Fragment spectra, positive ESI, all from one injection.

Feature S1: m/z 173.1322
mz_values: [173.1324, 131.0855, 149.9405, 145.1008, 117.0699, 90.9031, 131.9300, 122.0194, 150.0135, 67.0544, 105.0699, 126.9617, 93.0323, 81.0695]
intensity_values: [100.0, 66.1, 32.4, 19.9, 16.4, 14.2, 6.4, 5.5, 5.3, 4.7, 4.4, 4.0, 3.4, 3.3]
ion: ["precursor", "C10H11+ (loss of C3H6)", null, "C11H13+ (loss of C2H4)", "C9H9+ (loss of C4H8)", null, null, null, null, "C5H7+", "C8H9+ (loss of C5H8)", null, null, "C6H9+ (loss of C7H8)"]
Assignment: The ion is C13H17+. Estimated probability 0.99. RT = 6.4 min.
Structure candidates for C13H18O [M+H-H2O]+, most likely first: 4,6,7-trimethyl-1,2,3,4-tetrahydronaphthalen-1-ol, Cc1cc2c(cc1C)C(O)CCC2C, p=10%; 2,2,4,7-tetramethyl-1,3-dihydroinden-1-ol, Cc1ccc(C)c2c1CC(C)(C)C2O, p=4%; none of these, p=86%

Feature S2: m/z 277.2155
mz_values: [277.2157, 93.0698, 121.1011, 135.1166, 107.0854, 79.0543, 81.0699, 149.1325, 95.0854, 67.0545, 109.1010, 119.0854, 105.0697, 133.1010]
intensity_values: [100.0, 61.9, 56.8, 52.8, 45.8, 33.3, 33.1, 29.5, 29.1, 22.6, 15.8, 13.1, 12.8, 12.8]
ion: ["precursor", "C7H9+", "C9H13+", "C10H15+", "C8H11+", "C6H7+", "C6H9+", "C11H17+", "C7H11+", "C5H7+", "C8H13+", "C9H11+", "C8H9+", "C10H13+"]
Assignment: The ion is C18H29O2+. Estimated probability 1.00. RT = 6.4 min

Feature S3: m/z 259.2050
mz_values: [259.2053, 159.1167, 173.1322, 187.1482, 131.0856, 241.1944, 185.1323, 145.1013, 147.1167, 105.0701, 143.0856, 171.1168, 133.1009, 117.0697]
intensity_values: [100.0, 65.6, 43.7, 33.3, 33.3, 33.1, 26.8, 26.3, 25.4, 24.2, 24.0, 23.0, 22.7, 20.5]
ion: ["precursor", "C12H15+", "C13H17+ (loss of C5H10O)", "C14H19+ (loss of C4H8O)", "C10H11+", "C18H25+ (loss of H2O)", "C14H17+ (loss of C4H10O)", "C11H13+", "C11H15+", "C8H9+", "C11H11+", "C13H15+ (loss of C5H12O)", "C10H13+", "C9H9+"]
Assignment: The ion is C18H27O+. Estimated probability 1.00. RT = 6.5 min

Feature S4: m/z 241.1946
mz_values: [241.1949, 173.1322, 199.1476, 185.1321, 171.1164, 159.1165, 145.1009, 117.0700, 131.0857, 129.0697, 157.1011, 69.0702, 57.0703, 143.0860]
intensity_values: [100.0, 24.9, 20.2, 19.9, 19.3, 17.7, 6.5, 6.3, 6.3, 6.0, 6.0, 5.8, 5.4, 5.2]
ion: ["precursor", "C13H17+ (loss of C5H8)", "C15H19+ (loss of C3H6)", "C14H17+ (loss of C4H8)", "C13H15+ (loss of C5H10)", "C12H15+ (loss of C6H10)", "C11H13+ (loss of C7H12)", "C9H9+", "C10H11+", "C10H9+", "C12H13+ (loss of C6H12)", "C5H9+", "C4H9+", "C11H11+ (loss of C7H14)"]
Assignment: The ion is C18H25+. Estimated probability 0.99. RT = 6.5 min

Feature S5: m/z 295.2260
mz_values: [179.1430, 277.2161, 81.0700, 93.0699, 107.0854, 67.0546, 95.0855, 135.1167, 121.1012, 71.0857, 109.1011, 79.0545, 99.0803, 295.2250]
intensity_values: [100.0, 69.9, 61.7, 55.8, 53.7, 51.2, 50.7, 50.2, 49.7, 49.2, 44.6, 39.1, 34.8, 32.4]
ion: ["C12H19O+", "C18H29O2+ (loss of H2O)", "C6H9+", "C7H9+", "C8H11+", "C5H7+", "C7H11+", "C10H15+", "C9H13+", "C5H11+", "C8H13+", "C6H7+", "C6H11O+", "precursor"]
Assignment: Ion C18H31O3+, likely [M+H]+ of C18H30O3; structure open. Estimated probability 0.92. RT = 6.5 min

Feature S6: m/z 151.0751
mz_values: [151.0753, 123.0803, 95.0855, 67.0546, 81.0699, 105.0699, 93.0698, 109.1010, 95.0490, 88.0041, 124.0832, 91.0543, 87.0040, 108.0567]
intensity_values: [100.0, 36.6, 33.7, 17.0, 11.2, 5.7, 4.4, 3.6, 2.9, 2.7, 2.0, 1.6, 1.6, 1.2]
ion: ["precursor", "C8H11O+ (loss of CO)", "C7H11+ (loss of C2O2)", "C5H7+ (loss of C4H4O2)", "C6H9+ (loss of C3H2O2)", "C8H9+ (loss of CH2O2)", "C7H9+ (loss of C2H2O2)", null, "C6H7O+ (loss of C3H4O)", null, null, "C7H7+ (loss of C2H4O2)", null, null]
Assignment: The ion is C9H11O2+. May be an in-source fragment. Estimated probability 1.00. RT = 6.8 min

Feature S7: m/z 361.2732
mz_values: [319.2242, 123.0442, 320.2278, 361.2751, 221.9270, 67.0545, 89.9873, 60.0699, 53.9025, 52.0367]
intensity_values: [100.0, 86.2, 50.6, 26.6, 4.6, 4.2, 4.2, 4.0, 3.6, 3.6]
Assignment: No annotation. RT = 6.9 min

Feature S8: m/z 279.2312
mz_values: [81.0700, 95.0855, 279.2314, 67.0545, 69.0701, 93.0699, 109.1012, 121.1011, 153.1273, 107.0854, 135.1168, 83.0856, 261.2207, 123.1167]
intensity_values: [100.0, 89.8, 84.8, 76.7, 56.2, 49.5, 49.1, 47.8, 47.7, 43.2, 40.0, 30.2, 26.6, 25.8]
ion: ["C6H9+", "C7H11+", "precursor", "C5H7+", "C5H9+", "C7H9+", "C8H13+", "C9H13+", "C10H17O+", "C8H11+", "C10H15+", "C6H11+", "C18H29O+ (loss of H2O)", "C9H15+"]
Assignment: The ion is C18H31O2+. Estimated probability 1.00. RT = 6.9 min

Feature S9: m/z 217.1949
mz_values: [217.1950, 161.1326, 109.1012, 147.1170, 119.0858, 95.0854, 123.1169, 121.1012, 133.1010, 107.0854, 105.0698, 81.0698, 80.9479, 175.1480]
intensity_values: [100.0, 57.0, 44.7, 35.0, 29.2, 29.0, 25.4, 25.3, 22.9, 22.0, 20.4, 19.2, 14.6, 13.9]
ion: ["precursor", "C12H17+ (loss of C4H8)", "C8H13+", "C11H15+ (loss of C5H10)", "C9H11+ (loss of C7H14)", "C7H11+", "C9H15+ (loss of C7H10)", "C9H13+ (loss of C7H12)", "C10H13+ (loss of C6H12)", "C8H11+", "C8H9+", "C6H9+", null, "C13H19+ (loss of C3H6)"]
Assignment: The ion is C16H25+. Estimated probability 1.00. RT = 7.1 min

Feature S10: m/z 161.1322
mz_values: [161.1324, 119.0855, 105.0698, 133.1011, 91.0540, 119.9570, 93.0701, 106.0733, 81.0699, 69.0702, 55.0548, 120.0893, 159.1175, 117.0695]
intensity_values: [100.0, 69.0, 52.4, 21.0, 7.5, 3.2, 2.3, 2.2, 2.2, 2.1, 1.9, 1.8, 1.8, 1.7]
ion: ["precursor", "C9H11+ (loss of C3H6)", "C8H9+ (loss of C4H8)", "C10H13+ (loss of C2H4)", "C7H7+ (loss of C5H10)", null, null, null, null, null, null, null, null, null]
Assignment: The ion is C12H17+. Estimated probability 1.00. RT = 7.1 min

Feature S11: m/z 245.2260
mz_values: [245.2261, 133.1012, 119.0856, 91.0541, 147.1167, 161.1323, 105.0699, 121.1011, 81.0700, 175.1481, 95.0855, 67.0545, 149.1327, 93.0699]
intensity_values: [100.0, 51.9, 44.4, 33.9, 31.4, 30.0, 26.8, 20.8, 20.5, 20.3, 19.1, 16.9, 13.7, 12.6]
ion: ["precursor", "C10H13+", "C9H11+", "C7H7+", "C11H15+ (loss of C7H14)", "C12H17+ (loss of C6H12)", "C8H9+", "C9H13+", "C6H9+", "C13H19+ (loss of C5H10)", "C7H11+", "C5H7+", "C11H17+ (loss of C7H12)", "C7H9+"]
Assignment: The ion is C18H29+. Estimated probability 1.00. RT = 7.1 min

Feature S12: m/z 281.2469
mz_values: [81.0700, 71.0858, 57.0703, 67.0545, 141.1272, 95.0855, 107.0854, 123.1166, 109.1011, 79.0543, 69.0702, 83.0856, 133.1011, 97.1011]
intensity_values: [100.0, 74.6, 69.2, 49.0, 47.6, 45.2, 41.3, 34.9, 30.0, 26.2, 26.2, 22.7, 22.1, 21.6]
ion: ["C6H9+", "C5H11+", "C4H9+", "C5H7+", "C9H17O+", "C7H11+", "C8H11+", "C9H15+", "C8H13+", "C6H7+", "C5H9+", "C6H11+", "C10H13+", "C7H13+"]
Assignment: The ion is C18H33O2+. Class: Fatty Acyls. Estimated probability 1.00. RT = 7.2 min

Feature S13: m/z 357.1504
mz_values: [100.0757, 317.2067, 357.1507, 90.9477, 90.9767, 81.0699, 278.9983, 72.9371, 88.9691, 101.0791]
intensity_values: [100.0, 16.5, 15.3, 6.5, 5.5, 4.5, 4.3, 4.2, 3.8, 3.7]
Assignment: Unknown. RT = 7.4 min

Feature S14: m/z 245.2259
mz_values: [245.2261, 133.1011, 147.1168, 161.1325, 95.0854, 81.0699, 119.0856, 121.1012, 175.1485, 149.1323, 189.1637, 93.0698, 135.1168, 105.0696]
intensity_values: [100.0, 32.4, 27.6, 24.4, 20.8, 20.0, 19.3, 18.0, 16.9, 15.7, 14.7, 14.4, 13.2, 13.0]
ion: ["precursor", "C10H13+", "C11H15+ (loss of C7H14)", "C12H17+ (loss of C6H12)", "C7H11+", "C6H9+", "C9H11+", "C9H13+", "C13H19+ (loss of C5H10)", "C11H17+ (loss of C7H12)", "C14H21+ (loss of C4H8)", "C7H9+", "C10H15+", "C8H9+"]
Assignment: The ion is C18H29+. Estimated probability 1.00. RT = 7.9 min

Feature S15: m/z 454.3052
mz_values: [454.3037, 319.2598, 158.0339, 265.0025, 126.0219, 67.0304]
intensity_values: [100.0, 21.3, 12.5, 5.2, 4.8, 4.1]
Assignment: No annotation. RT = 7.9 min

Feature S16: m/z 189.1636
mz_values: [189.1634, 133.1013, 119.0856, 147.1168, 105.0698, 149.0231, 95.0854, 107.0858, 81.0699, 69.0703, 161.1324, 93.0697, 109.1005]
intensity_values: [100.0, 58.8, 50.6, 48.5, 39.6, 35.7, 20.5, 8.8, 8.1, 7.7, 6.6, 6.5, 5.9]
ion: ["precursor", "C10H13+ (loss of C4H8)", "C9H11+ (loss of C5H10)", "C11H15+ (loss of C3H6)", "C8H9+ (loss of C6H12)", null, "C7H11+ (loss of C7H10)", "C8H11+ (loss of C6H10)", "C6H9+", "C5H9+", "C12H17+ (loss of C2H4)", "C7H9+ (loss of C7H12)", "C8H13+ (loss of C6H8)"]
Assignment: The ion is C14H21+. Estimated probability 1.00. RT = 8.0 min

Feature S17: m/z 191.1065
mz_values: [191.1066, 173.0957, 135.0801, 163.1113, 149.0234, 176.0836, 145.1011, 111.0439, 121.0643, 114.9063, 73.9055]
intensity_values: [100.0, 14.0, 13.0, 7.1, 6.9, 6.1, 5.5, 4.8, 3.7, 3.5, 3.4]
ion: ["precursor", "C12H13O+ (loss of H2O)", "C9H11O+ (loss of C3H4O)", "C11H15O+ (loss of CO)", null, "C11H12O2+•", "C11H13+ (loss of CH2O2)", "C6H7O2+ (loss of C6H8)", "C8H9O+ (loss of C4H6O)", null, null]
Assignment: The ion is C12H15O2+. Estimated probability 1.00. RT = 8.2 min

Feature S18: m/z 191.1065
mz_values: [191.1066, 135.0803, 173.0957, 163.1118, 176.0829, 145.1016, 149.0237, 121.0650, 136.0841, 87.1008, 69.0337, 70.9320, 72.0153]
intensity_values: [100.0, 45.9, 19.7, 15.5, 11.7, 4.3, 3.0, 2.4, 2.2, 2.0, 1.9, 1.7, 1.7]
ion: ["precursor", "C9H11O+ (loss of C3H4O)", "C12H13O+ (loss of H2O)", "C11H15O+ (loss of CO)", "C11H12O2+•", "C11H13+ (loss of CH2O2)", null, "C8H9O+ (loss of C4H6O)", null, null, "C4H5O+", null, null]
Assignment: The ion is C12H15O2+. Estimated probability 1.00. RT = 9.1 min

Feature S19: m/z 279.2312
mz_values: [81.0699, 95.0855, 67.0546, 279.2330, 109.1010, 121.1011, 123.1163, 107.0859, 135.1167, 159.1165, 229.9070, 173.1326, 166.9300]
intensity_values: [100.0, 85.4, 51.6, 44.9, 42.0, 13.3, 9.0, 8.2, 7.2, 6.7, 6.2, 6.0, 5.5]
ion: ["C6H9+", "C7H11+", "C5H7+", "precursor", "C8H13+", "C9H13+", "C9H15+", "C8H11+", "C10H15+", null, null, null, null]
Assignment: The ion is C18H31O2+. Class: Fatty Acyls. Estimated probability 1.00. RT = 9.6 min

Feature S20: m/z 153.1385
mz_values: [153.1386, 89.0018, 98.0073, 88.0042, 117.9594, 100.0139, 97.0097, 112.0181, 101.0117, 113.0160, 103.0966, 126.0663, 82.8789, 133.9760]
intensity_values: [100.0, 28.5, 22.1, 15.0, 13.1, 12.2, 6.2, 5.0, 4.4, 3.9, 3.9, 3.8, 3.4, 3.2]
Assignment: No confident match or formula. RT = 11.3 min

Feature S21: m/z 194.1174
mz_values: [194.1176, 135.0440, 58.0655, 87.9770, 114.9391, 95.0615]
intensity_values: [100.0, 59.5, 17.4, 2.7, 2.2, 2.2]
ion: ["precursor", "C8H7O2+ (loss of C3H9N)", "C3H8N+", null, null, null]
Assignment: Ion C11H16NO2+, likely [M+H]+ of C11H15NO2; structure open. Estimated probability 0.90. RT = 11.7 min.
Structure candidates for C11H15NO2 [M+H]+, most likely first: 1,3-Benzodioxolylbutanamine, CCC(N)Cc1ccc2c(c1)OCO2, p=12%; CNC(C)Cc1cccc(C(=O)O)c1 (in silico), p=6%; 3-[[ethyl(methyl)amino]methyl]benzoic acid, CCN(C)Cc1cccc(C(=O)O)c1, p=5%; none of these, p=77%

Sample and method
Organism: Homo sapiens
MS platform: Q Exactive
Preparation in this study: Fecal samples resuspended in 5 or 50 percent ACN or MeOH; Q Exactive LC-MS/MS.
Study design: A practice dataset for characterizing human fecal extracts. Feces were resuspended in different solvents (acetonitrile or methanol) at two concentrations (5 and 50), with solvent controls, blank injections, washes and a standard mix.
This injection: extract: 5% acetonitrile; material: feces
Data set: Fecal characterization test dataset
